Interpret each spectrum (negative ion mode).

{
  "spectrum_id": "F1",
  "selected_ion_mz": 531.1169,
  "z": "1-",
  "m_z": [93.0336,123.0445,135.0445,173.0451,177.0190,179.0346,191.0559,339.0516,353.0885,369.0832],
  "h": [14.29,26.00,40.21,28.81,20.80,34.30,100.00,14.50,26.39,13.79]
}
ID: Ion formula C25H23O13-; adduct and structure open. (p = 1.00). Collision energy 27.5.
Assigned peaks: m/z 123.0445 C7H7O2-; m/z 135.0445 C8H7O2-; m/z 173.0451 C7H9O5-; m/z 177.0190 C9H5O4-; m/z 179.0346 C9H7O4-; m/z 191.0559 C7H11O6-; m/z 339.0516 C18H11O7-; m/z 353.0885 C16H17O9-; m/z 369.0832 C16H17O10-

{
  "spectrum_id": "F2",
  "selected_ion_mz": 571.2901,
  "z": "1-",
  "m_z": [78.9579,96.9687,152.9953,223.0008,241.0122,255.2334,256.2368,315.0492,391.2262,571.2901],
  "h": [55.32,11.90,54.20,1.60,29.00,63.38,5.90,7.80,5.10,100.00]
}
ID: Fragments are those of a lysophosphatidylinositol. Mass fits LPI 16:0, C25H49O12P, as [M-H]-. Collision energy 27.5.
Assigned peaks: m/z 152.9953 C3H6O5P-; m/z 241.0122 C6H10O8P-; m/z 255.2334 C16H31O2-; m/z 315.0492 C9H16O10P-; m/z 391.2262 C19H36O6P-; m/z 571.2901 C25H48O12P- (precursor)

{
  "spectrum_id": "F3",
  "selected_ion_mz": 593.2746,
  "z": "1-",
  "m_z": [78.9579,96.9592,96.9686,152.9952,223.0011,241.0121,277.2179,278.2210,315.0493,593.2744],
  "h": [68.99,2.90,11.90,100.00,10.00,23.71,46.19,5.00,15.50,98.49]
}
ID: [M-H]- of LPI 18:3, C27H47O12P (rule-based lipid annotation). The chain is known only by its carbons and double bonds. Collision energy 27.5.
Assigned peaks: m/z 152.9952 C3H6O5P-; m/z 223.0011 C6H8O7P-; m/z 241.0121 C6H10O8P-; m/z 277.2179 C18H29O2-; m/z 315.0493 C9H16O10P-; m/z 593.2744 C27H46O12P- (precursor)

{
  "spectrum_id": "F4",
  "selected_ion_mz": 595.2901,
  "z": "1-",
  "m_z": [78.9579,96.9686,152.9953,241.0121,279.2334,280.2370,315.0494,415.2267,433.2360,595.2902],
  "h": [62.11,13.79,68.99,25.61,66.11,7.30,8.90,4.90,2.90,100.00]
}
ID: [M-H]- of LPI 18:2, C27H49O12P (rule-based lipid annotation). The chain is known only by its carbons and double bonds. Collision energy 27.5.
Assigned peaks: m/z 152.9953 C3H6O5P-; m/z 241.0121 C6H10O8P-; m/z 279.2334 C18H31O2-; m/z 315.0494 C9H16O10P-; m/z 415.2267 C21H36O6P-; m/z 433.2360 C21H38O7P-; m/z 595.2902 C27H48O12P- (precursor)

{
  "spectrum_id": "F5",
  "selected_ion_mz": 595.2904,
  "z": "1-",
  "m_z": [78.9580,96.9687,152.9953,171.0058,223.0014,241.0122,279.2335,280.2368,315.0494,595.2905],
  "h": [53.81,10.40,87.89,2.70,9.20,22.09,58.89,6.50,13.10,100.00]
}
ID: [M-H]- of LPI 18:2, C27H49O12P (rule-based lipid annotation). Collision energy 27.5.
Assigned peaks: m/z 152.9953 C3H6O5P-; m/z 223.0014 C6H8O7P-; m/z 241.0122 C6H10O8P-; m/z 279.2335 C18H31O2-; m/z 315.0494 C9H16O10P-; m/z 595.2905 C27H48O12P- (precursor)

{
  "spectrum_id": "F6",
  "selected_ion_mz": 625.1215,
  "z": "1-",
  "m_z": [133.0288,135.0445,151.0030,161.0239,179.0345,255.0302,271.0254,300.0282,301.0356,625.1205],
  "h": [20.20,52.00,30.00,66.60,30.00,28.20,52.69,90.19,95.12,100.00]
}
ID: [M-H]- of C30H26O15: 3-O-beta-(6''-trans-caffeoyl)-galactopyranosyl quercetin, O=C(C=Cc1ccc(O)c(O)c1)OCC1OC(Oc2c(-c3ccc(O)c(O)c3)oc3cc(O)cc(O)c3c2=O)C(O)C(O)C1O, or an isomer much like it. Likely class: Flavonoids. (p = 0.90). Collision energy 27.5.
Possible structures for C30H26O15 [M-H]- (probability): 0.17 3-O-beta-(6''-trans-caffeoyl)-galactopyranosyl quercetin, O=C(C=Cc1ccc(O)c(O)c1)OCC1OC(Oc2c(-c3ccc(O)c(O)c3)oc3cc(O)cc(O)c3c2=O)C(O)C(O)C1O; 0.14 O=C(C=Cc1ccc(O)c(O)c1)OC1C(Oc2c(-c3ccc(O)c(O)c3)oc3cc(O)cc(O)c3c2=O)OC(CO)C(O)C1O; 0.69 something else
Assigned peaks: m/z 135.0445 C8H7O2-; m/z 161.0239 C9H5O3-; m/z 179.0345 C9H7O4-; m/z 300.0282 C15H8O7-•; m/z 301.0356 C15H9O7-; m/z 625.1205 C30H25O15- (precursor)

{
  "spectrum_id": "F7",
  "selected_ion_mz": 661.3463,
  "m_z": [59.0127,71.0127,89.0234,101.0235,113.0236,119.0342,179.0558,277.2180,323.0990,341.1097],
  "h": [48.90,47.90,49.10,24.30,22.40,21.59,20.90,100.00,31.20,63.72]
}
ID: No confident match or formula. Collision energy 27.5.

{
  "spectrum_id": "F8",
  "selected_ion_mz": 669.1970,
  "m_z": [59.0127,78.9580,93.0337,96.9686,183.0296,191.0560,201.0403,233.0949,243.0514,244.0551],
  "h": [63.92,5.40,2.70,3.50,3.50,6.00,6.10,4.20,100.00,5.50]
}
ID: Not annotated. Collision energy 27.5.

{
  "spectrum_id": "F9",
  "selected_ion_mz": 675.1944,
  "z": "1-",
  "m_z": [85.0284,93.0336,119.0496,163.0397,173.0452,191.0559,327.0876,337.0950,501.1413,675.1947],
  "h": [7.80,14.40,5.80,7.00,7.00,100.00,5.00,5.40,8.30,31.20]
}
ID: Ion C32H35O16-, likely [M-H]- of C32H36O16; structure open. (p = 0.97). Collision energy 27.5.
Possible structures for C32H36O16 [M-H]- (probability): 0.15 O=C(OC1CC(O)(C(=O)O)CC(O)C1O)C1C(c2ccc(O)cc2)C(C(=O)OC2CC(O)(C(=O)O)CC(O)C2O)C1c1ccc(O)cc1 (in silico); 0.85 something else
Assigned peaks: m/z 119.0496 C8H7O-; m/z 163.0397 C9H7O3-; m/z 173.0452 C7H9O5-; m/z 191.0559 C7H11O6-; m/z 327.0876 C18H15O6-; m/z 501.1413 C25H25O11-; m/z 675.1947 C32H35O16- (precursor)

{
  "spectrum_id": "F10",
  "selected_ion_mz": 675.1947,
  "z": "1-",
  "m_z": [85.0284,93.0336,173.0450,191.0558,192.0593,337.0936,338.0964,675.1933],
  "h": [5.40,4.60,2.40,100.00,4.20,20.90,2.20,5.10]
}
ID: Ion formula C32H35O16-; adduct and structure open. (p = 0.99). Collision energy 27.5.
Assigned peaks: m/z 191.0558 C7H11O6-; m/z 337.0936 C16H17O8-; m/z 675.1933 C32H35O16- (precursor)

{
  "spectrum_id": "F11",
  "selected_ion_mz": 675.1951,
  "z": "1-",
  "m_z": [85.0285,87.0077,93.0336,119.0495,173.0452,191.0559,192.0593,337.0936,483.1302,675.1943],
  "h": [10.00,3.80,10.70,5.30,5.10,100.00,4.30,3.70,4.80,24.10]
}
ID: Ion C32H35O16-, likely [M-H]- of C32H36O16; structure open. (p = 0.98). Collision energy 27.5.
Possible structures for C32H36O16 [M-H]- (probability): 0.15 O=C(OC1CC(O)(C(=O)O)CC(O)C1O)C1C(c2ccc(O)cc2)C(C(=O)OC2CC(O)(C(=O)O)CC(O)C2O)C1c1ccc(O)cc1 (in silico); 0.85 something else
Assigned peaks: m/z 173.0452 C7H9O5-; m/z 191.0559 C7H11O6-; m/z 483.1302 C25H23O10-; m/z 675.1943 C32H35O16- (precursor)

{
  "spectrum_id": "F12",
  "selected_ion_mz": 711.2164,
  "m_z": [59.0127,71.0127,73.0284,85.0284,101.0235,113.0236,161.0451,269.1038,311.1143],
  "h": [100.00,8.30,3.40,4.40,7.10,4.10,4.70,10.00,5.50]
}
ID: Unknown. Collision energy 27.5.

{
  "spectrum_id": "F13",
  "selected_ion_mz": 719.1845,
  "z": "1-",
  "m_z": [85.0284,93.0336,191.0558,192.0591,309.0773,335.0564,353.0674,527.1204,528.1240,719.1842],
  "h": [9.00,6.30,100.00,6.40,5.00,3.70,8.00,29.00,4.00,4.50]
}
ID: Ion formula C33H35O18-; adduct and structure open. (p = 0.93). Collision energy 27.5.
Assigned peaks: m/z 191.0558 C7H11O6-; m/z 309.0773 C18H13O5-; m/z 353.0674 C19H13O7-; m/z 527.1204 C26H23O12-; m/z 719.1842 C33H35O18- (precursor)

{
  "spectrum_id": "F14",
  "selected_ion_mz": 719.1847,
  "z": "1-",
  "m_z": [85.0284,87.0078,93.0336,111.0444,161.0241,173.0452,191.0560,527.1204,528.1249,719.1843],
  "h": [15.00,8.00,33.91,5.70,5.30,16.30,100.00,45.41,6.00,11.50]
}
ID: Ion formula C33H35O18-; adduct and structure open. (p = 0.93). Collision energy 27.5.
Assigned peaks: m/z 161.0241 C9H5O3-; m/z 173.0452 C7H9O5-; m/z 191.0560 C7H11O6-; m/z 527.1204 C26H23O12-; m/z 719.1843 C33H35O18- (precursor)

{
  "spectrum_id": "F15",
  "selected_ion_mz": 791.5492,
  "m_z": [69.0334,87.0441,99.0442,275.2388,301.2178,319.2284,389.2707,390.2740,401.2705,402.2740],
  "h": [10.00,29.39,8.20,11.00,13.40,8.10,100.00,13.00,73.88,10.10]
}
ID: Unknown. Collision energy 27.5.

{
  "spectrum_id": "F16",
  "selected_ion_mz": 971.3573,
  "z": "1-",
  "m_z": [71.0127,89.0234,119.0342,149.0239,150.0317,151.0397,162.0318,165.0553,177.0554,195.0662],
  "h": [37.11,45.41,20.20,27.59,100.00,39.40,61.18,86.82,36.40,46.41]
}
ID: Ion C48H59O21-, likely [M-H]- of C48H60O21; structure open. Likely class: Lignan glycosides. (p = 0.95). Collision energy 27.5.
Possible structures for C48H60O21 [M-H]- (probability): 0.10 COc1cc(C(O)C(CO)Oc2c(OC)cc(C3OCC4C(c5cc(OC)c(OC(COC6OC(CO)C(O)C(O)C6O)C(O)c6ccc(O)c(OC)c6)c(OC)c5)OCC34)cc2OC)ccc1O (in silico); 0.03 COc1cc(C(O)C(CO)Oc2c(OC)cc(C3OCC4C(c5cc(OC)c(OC(CO)C(OC6OC(CO)C(O)C(O)C6O)c6ccc(O)c(OC)c6)c(OC)c5)OCC34)cc2OC)ccc1O (in silico); 0.87 something else
Assigned peaks: m/z 149.0239 C8H5O3-; m/z 150.0317 C8H6O3-•; m/z 151.0397 C8H7O3-; m/z 162.0318 C9H6O3-•; m/z 165.0553 C9H9O3-; m/z 177.0554 C10H9O3-; m/z 195.0662 C10H11O4-

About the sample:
Species named by the depositors: Solidago canadensis
Mass spectrometer: Q Exactive
Data set: Reference metabolome of Solidago canadensis, several tissues, redundant spectra removed
